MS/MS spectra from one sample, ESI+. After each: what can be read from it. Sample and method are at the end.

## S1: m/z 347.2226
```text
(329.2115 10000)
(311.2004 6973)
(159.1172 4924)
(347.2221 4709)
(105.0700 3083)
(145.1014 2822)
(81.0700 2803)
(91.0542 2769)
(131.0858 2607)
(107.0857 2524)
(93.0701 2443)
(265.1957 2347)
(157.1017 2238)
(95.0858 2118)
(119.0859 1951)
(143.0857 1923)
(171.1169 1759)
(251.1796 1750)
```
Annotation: Peaks explained: 329.2115 C21H29O3+, 311.2004 C21H27O2+, 159.1172 C12H15+, 105.0700 C8H9+. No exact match. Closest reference: Gitoxigenin, CC12CCC(O)CC1CCC1C2CCC2(C)C(C3=CC(=O)OC3)C(O)CC12O ([M+H-H2O]+ 373.2373), shifted by -26.0157 (-C2H2). That gives C21H31O4+. The link is tentative. tR 4.6 min.

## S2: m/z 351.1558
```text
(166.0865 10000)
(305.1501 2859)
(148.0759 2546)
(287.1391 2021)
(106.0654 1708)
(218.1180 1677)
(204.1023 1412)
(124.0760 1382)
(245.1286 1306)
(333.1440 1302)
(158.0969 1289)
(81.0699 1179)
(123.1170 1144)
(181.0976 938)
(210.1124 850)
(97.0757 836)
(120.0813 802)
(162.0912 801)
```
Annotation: Fragment formulas: 305.1501 C16H21N2O4+, 287.1391 C16H19N2O3+, 218.1180 C13H16NO2+, 166.0865 C9H12NO2+, 148.0759 C9H10NO+, 106.0654 C7H8N+. Ion formula probably C17H23N2O6+. Estimated probability 0.53. tR 4.6 min.

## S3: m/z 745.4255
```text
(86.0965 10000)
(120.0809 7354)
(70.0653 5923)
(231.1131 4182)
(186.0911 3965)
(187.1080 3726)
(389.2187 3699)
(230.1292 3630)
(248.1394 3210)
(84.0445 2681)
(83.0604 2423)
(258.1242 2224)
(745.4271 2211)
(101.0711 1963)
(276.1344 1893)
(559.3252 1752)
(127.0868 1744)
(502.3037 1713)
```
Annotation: Assigned ions: 120.0809 C8H10N+, 86.0965 C5H12N+. C36H57N8O9+; most likely C36H56N8O9 as [M+H]+. No structure assigned. Class: Polypeptides. Estimated probability 0.99. tR 4.6 min.

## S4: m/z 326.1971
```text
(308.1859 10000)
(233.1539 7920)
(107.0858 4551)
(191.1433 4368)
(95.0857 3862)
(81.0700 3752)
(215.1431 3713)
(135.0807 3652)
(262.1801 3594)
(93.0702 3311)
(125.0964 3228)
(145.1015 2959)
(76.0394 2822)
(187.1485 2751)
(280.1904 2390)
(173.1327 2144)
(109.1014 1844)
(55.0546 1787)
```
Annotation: Fragments: 308.1859 C17H26NO4+, 233.1539 C15H21O2+, 107.0858 C8H11+. Composition C17H28NO5+; not identified further. Estimated probability 0.98. tR 4.6 min.

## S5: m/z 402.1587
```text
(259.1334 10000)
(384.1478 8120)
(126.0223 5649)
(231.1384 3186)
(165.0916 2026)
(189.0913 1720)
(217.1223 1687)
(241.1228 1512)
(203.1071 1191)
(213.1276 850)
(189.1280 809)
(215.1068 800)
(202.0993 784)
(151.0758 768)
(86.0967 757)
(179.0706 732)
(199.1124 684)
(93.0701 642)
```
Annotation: Assigned ions: 384.1478 C18H26NO6S+, 259.1334 C16H19O3+, 126.0223 C2H8NO3S+. C18H28NO7S+; most likely C18H27NO7S as [M+H]+. No structure assigned. Estimated probability 0.91. tR 4.7 min.
Structure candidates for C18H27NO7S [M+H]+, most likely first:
  CC1=C(C)C(=O)C(CCC(C)(O)CCC(=O)NCCS(=O)(=O)O)=C(C)C1=O (in silico) 0.11
  not listed 0.89

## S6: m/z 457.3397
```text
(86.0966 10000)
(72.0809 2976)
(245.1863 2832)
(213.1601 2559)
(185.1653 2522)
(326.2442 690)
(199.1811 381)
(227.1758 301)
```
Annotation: Assigned ions: 326.2442 C17H32N3O3+, 245.1863 C12H25N2O3+, 213.1601 C11H21N2O2+, 185.1653 C10H21N2O+, 86.0966 C5H12N+, 72.0809 C4H10N+. C23H45N4O5+; most likely C23H44N4O5 as [M+H]+. No structure assigned. Estimated probability 0.99. tR 4.7 min.

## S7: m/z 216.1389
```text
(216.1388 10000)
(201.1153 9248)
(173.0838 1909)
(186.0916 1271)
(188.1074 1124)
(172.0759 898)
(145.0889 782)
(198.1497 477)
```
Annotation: Assigned ions: 188.1074 C12H14NO+, 186.0916 C12H12NO+, 172.0759 C11H10NO+. Composition C14H18NO+; not identified further. Estimated probability 0.98. tR 4.7 min.

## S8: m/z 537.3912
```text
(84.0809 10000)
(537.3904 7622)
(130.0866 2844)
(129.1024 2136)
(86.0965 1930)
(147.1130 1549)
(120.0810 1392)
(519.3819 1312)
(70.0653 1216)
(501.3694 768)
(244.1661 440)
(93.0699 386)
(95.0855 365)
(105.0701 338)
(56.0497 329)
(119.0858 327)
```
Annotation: Assigned ions: 130.0866 C6H12NO2+, 84.0809 C5H10N+. C30H53N2O6+; most likely C30H52N2O6 as [M+H]+. No structure assigned. Class: Steroids and steroid derivatives. Estimated probability 0.95. tR 4.7 min.
Structure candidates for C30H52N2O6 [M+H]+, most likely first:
  Lys-bMCA, CC(CCC(=O)NC(CCCCN)C(=O)O)C1CCC2C3C(O)C(O)C4CC(O)CCC4(C)C3CCC12C (in silico) 0.07
  Lys-CA, CC(CCC(=O)NC(CCCCN)C(=O)O)C1CCC2C3C(O)CC4CC(O)CCC4(C)C3CC(O)C12C 0.05
  not listed 0.88

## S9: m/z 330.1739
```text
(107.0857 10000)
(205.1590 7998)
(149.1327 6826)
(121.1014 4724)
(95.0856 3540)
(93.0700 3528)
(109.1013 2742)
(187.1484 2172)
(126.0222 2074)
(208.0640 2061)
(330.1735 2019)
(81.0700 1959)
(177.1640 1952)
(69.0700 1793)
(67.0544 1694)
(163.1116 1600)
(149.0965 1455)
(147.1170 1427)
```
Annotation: Formula only (level 4): C16H27NO4S, [M+H]+. tR 4.8 min.

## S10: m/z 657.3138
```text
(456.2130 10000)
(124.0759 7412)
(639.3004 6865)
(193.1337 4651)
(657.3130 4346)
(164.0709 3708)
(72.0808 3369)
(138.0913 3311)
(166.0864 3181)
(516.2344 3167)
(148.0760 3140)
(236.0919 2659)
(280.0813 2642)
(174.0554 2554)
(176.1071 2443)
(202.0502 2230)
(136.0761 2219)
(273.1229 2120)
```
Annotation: Assigned ions: 456.2130 C24H30N3O6+, 193.1337 C11H17N2O+, 164.0709 C9H10NO2+, 138.0913 C8H12NO+, 124.0759 C7H10NO+, 72.0808 C4H10N+. C33H45N4O10+; most likely C33H44N4O10 as [M+H]+. No structure assigned. Class: Tetrapyrroles and derivatives. Estimated probability 0.93. tR 5.0 min.

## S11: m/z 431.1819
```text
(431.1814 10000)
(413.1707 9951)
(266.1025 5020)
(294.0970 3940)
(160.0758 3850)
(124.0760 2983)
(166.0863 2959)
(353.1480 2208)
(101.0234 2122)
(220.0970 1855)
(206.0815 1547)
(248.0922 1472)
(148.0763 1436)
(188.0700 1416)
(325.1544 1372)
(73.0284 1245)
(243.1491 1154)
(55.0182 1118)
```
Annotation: Assigned ions: 413.1707 C22H25N2O6+, 294.0970 C14H16NO6+, 266.1025 C13H16NO5+. C22H27N2O7+; most likely C22H26N2O7 as [M+H]+. No structure assigned. Estimated probability 0.80. tR 5.0 min.

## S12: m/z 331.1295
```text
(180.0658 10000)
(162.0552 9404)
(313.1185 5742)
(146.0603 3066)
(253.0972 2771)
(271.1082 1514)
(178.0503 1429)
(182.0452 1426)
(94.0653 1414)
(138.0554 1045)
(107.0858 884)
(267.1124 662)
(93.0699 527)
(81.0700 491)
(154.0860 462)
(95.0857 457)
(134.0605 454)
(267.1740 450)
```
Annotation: Peaks explained: 180.0658 C9H10NO3+, 162.0552 C9H8NO2+. C17H19N2O5+; most likely C17H18N2O5 as [M+H]+. No structure assigned. Estimated probability 0.81. tR 5.0 min.

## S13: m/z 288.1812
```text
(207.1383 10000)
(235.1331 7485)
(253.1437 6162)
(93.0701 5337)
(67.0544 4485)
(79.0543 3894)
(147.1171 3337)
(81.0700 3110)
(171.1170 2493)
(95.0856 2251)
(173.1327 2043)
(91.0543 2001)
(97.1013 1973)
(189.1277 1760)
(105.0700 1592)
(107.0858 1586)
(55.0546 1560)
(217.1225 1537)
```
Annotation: Main product ions: 253.1437 C14H21O4+, 235.1331 C14H19O3+, 207.1383 C13H19O2+, 93.0701 C7H9+, 79.0543 C6H7+, 67.0544 C5H7+. Composition C14H26NO5+; not identified further. Estimated probability 1.00. tR 5.0 min.

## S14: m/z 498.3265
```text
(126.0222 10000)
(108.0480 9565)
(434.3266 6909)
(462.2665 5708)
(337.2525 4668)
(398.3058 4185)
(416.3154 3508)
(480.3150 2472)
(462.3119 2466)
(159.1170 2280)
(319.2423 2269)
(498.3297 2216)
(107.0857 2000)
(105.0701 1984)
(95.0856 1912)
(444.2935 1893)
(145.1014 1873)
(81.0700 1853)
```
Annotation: Main product ions: 126.0222 C2H8NO3S+, 108.0480 C3H10NOS+. C27H48NO5S+; most likely C27H47NO5S as [M+H]+. No structure assigned. Estimated probability 0.86. tR 5.0 min.
Structure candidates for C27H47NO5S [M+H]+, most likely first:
  CC(CCC(=O)NCCS(C)=O)C1CCC2C3C(O)C(O)C4CC(O)CCC4(C)C3CCC12C (in silico) 0.17
  CC(CCC(=O)NCCS(C)=O)C1CCC2C3C(O)CC4CC(O)CCC4(C)C3CC(O)C12C 0.05
  not listed 0.78

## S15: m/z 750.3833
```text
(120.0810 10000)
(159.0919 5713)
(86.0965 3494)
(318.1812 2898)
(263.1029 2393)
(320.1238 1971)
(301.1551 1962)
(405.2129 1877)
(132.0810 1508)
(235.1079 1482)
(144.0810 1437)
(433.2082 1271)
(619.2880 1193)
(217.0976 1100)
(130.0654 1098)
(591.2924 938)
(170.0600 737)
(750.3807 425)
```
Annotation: Assigned ions: 318.1812 C17H24N3O3+, 159.0919 C10H11N2+, 120.0810 C8H10N+, 86.0965 C5H12N+. C38H52N7O9+; most likely C38H51N7O9 as [M+H]+. No structure assigned. Class: Polypeptides. Estimated probability 0.94. tR 5.0 min.

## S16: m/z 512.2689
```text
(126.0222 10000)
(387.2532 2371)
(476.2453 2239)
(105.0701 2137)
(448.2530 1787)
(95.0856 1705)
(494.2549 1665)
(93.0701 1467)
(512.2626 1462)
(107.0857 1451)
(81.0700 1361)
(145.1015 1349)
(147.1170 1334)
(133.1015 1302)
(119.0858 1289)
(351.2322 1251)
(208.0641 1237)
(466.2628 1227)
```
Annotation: Fragments: 476.2453 C26H38NO5S+, 448.2530 C25H38NO4S+, 387.2532 C24H35O4+, 126.0222 C2H8NO3S+, 105.0701 C8H9+, 95.0856 C7H11+. Composition C26H42NO7S+; not identified further. Class: Steroids and steroid derivatives. Estimated probability 0.99. tR 5.1 min.

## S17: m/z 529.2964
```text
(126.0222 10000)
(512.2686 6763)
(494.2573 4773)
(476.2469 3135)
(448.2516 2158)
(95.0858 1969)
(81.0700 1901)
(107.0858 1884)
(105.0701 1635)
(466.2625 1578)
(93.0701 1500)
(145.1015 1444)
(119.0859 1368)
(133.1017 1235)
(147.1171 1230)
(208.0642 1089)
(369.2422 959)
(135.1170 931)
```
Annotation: Peaks explained: 512.2686 C26H42NO7S+, 494.2573 C26H40NO6S+, 126.0222 C2H8NO3S+. C26H45N2O7S+; most likely C26H41NO7S as [M+NH4]+. No structure assigned. Class: Steroids and steroid derivatives. Estimated probability 0.92. tR 5.1 min.

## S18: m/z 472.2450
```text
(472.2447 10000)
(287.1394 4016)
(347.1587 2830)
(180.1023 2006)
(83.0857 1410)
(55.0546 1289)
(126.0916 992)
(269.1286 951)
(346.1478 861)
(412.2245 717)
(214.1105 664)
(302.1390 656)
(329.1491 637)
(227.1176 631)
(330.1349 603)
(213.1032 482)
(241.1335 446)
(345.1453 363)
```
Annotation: Main product ions: 287.1394 C16H19N2O3+, 180.1023 C10H14NO2+, 83.0857 C6H11+. Composition C25H34N3O6+; not identified further. Estimated probability 0.95. tR 5.1 min.

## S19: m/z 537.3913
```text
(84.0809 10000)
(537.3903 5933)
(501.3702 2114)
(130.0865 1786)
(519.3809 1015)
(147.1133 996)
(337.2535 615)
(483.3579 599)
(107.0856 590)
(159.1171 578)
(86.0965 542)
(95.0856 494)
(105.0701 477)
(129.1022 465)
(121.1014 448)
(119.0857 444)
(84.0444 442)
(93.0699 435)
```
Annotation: Neutral losses: H2O (water) to 519.3809, H4O2 (two waters) to 501.3702. [M+H]+ of C30H52N2O6. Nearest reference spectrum Lys-CA, CC(CCC(=O)NC(CCCCN)C(=O)O)C1CCC2C3C(O)CC4CC(O)CCC4(C)C3CC(O)C12C; the fit is partial, so an isomer is as likely. The spectrum does not separate it from Lys-bMCA (CC(CCC(=O)NC(CCCCN)C(=O)O)C1CCC2C3C(O)C(O)C4CC(O)CCC4(C)C3CCC12C). tR 5.2 min.

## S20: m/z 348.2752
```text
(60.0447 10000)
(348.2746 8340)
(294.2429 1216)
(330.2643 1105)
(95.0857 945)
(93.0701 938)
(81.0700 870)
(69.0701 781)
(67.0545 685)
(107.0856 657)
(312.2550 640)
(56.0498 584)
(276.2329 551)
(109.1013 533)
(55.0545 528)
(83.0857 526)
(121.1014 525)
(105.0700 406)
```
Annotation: Fragment formulas: 330.2643 C18H36NO4+, 294.2429 C18H32NO2+, 60.0447 C2H6NO+. Composition C18H38NO5+; not identified further. Estimated probability 1.00. tR 5.2 min.

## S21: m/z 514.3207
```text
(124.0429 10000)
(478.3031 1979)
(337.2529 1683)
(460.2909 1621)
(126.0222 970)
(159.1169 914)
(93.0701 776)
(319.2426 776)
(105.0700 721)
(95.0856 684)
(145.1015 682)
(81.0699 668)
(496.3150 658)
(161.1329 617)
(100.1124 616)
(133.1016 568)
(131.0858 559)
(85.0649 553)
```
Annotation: Fragment formulas: 337.2529 C24H33O+, 126.0222 C2H8NO3S+, 124.0429 C3H10NO2S+. C27H48NO6S+; most likely C27H47NO6S as [M+H]+. No structure assigned. Class: Steroids and steroid derivatives. Estimated probability 0.95. tR 5.2 min.
Structure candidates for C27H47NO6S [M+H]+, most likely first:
  CC(CCC(=O)NCCS(C)(=O)=O)C1CCC2C3C(O)CC4CC(O)CCC4(C)C3CC(O)C12C 0.45
  CC(CCC(=O)NCCS(C)(=O)=O)C1CCC2C3C(O)C(O)C4CC(O)CCC4(C)C3CCC12C (in silico) 0.04
  not listed 0.51

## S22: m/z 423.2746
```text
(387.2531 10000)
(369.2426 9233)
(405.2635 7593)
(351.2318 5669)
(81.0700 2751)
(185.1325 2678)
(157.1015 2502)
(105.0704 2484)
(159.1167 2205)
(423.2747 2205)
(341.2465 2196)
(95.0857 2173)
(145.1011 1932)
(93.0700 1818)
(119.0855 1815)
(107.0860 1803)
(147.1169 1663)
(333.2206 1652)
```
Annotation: Main product ions: 405.2635 C24H37O5+, 387.2531 C24H35O4+, 369.2426 C24H33O3+, 351.2318 C24H31O2+. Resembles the [M+H]+ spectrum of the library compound (CC(CCC(=O)O)C1CCC2C3C(=O)C(O)C4CC(O)CCC4(C)C3CCC12C, m/z 407.2792); the precursor differs by +O. Formula C24H38O6, [M+H]+. Most simply an extra oxygen (hydroxylated or oxidized form), position undetermined. Treat the relationship as a lead only. tR 5.2 min.

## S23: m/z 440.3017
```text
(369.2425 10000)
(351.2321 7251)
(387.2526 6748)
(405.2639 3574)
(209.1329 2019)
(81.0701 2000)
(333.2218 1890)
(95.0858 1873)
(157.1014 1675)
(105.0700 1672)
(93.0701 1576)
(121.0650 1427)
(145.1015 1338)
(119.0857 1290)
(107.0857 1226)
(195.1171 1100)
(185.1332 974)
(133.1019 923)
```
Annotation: Fragment formulas: 405.2639 C24H37O5+, 387.2526 C24H35O4+, 369.2425 C24H33O3+, 351.2321 C24H31O2+. C24H42NO6+; most likely C24H38O6 as [M+NH4]+. No structure assigned. Class: Steroids and steroid derivatives. Estimated probability 0.94. tR 5.3 min.
Structure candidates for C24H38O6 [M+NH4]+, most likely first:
  CC(CCC(=O)O)C1CCC2C3C(=O)C(O)C4CC(O)CCC4(C)C3CC(O)C12C 0.15
  CC(CCC(=O)O)C1CCC2C3C(O)CC4CC(=O)C(O)CC4(C)C3CC(O)C12C 0.03
  not listed 0.82

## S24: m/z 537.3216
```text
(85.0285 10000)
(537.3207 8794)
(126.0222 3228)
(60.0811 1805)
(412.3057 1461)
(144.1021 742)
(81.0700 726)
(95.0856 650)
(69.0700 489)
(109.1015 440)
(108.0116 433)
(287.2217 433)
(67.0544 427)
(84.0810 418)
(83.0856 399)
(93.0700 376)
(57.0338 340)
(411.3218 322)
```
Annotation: Peaks explained: 412.3057 C23H42NO5+, 126.0222 C2H8NO3S+, 85.0285 C4H5O2+, 60.0811 C3H10N+. C25H49N2O8S+; most likely C25H48N2O8S as [M+H]+. No structure assigned. Class: Fatty Acyls. Estimated probability 0.99. tR 5.3 min.
Structure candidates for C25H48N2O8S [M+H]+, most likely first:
  C[N+](C)(C)CC(CC(=O)[O-])OC(=O)CCCCCCCCCCCCCCC(=O)NCCS(=O)(=O)O (in silico) 0.21
  not listed 0.79

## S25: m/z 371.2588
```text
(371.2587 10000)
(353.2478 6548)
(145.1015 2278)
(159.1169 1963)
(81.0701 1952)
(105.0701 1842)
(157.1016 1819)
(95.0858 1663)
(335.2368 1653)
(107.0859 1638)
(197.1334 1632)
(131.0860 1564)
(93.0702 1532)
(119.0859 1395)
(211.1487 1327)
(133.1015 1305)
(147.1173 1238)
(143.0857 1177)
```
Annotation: Assigned ions: 353.2478 C24H33O2+, 145.1015 C11H13+. Composition C24H35O3+; not identified further. Class: Steroids and steroid derivatives. Possibly formed in the source. Estimated probability 1.00. tR 5.4 min.

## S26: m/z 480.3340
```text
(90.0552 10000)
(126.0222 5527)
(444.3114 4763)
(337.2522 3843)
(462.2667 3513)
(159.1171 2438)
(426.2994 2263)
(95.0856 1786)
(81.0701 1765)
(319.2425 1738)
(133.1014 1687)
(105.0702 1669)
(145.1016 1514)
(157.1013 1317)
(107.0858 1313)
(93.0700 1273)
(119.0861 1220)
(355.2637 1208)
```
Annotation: Fragments: 444.3114 C27H42NO4+, 426.2994 C27H40NO3+, 337.2522 C24H33O+, 159.1171 C12H15+, 95.0856 C7H11+, 90.0552 C3H8NO2+. C27H46NO6+; most likely C27H45NO6 as [M+H]+. No structure assigned. Class: Steroids and steroid derivatives. Estimated probability 0.98. tR 5.4 min.

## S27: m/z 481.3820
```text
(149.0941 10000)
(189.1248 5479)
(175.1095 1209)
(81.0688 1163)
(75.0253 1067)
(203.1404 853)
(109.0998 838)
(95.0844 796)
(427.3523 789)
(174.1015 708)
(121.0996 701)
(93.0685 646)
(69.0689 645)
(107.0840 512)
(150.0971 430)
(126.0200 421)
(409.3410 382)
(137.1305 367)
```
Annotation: Unassigned. tR 6.6 min.

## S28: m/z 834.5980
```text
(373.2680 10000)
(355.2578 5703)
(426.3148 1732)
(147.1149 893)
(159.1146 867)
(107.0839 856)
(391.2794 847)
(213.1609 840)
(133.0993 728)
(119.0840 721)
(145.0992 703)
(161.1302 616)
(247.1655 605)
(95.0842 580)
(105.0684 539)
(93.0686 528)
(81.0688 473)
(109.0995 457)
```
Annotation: Unassigned. tR 6.8 min.

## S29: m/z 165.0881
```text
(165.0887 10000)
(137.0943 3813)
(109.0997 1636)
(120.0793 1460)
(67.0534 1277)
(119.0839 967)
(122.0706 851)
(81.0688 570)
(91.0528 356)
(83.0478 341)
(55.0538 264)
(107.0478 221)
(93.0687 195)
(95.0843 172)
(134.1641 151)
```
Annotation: Unassigned. tR 8.0 min.

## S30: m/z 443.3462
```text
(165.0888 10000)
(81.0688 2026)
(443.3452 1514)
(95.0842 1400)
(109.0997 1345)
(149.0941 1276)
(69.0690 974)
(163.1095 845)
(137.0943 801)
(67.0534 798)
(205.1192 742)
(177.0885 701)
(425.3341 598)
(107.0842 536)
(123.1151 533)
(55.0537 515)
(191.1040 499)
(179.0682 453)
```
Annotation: No annotation. tR 8.2 min.

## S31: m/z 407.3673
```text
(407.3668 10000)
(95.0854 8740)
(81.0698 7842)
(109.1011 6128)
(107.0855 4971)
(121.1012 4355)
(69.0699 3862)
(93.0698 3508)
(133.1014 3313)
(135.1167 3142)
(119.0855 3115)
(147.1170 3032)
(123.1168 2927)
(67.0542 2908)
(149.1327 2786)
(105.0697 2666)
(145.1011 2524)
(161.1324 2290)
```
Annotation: Main product ions: 95.0854 C7H11+, 81.0698 C6H9+. Composition C30H47+; not identified further. Estimated probability 0.97. tR 9.1 min.

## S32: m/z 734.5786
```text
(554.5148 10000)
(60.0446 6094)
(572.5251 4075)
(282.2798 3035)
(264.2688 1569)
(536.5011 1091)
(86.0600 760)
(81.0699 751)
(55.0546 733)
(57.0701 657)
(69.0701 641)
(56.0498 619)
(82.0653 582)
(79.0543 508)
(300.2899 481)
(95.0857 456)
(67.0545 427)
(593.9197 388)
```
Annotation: Main product ions: 572.5251 C34H70NO5+, 554.5148 C34H68NO4+, 282.2798 C18H36NO+, 264.2688 C18H34N+, 86.0600 C4H8NO+, 60.0446 C2H6NO+. C40H80NO10+; most likely C40H79NO10 as [M+H]+. No structure assigned. Estimated probability 0.95. tR 10.0 min.

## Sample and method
Source: Mus musculus
Acquired on: Q Exactive
Project: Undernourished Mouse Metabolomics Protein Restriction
